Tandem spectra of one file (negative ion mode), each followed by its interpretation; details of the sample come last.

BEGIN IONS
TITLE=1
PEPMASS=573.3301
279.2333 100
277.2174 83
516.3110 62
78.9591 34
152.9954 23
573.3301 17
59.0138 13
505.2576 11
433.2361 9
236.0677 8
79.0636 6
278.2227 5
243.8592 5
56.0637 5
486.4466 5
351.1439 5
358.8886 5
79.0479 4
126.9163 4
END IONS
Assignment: Unassigned. CE 27.5.

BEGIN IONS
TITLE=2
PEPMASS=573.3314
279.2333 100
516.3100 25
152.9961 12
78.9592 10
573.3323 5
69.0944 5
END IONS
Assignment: Unassigned. CE 27.5.

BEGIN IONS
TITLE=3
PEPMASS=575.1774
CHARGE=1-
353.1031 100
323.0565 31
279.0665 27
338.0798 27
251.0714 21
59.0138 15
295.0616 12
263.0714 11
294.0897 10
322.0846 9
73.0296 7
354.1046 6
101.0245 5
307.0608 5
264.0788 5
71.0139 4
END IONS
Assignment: Composition C28H31O13-; not identified further. CE 27.5.
Peak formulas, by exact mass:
- 59.0138: C2H3O2-
- 71.0139: C3H3O2-
- 73.0296: C3H5O2-
- 101.0245: C4H5O3-
- 251.0714: C16H11O3-
- 263.0714: C17H11O3-
- 279.0665: C17H11O4-
- 294.0897: C18H14O4-•
- 295.0616: C17H11O5-
- 307.0608: C18H11O5-
- 323.0565: C18H11O6-
- 338.0798: C19H14O6-•
- 353.1031: C20H17O6-

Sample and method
Study organism: Leonurus japonicus
Instrument: Q Exactive
Data set: Reference metabolome of Leonurus japonicus, several tissues, redundant spectra removed
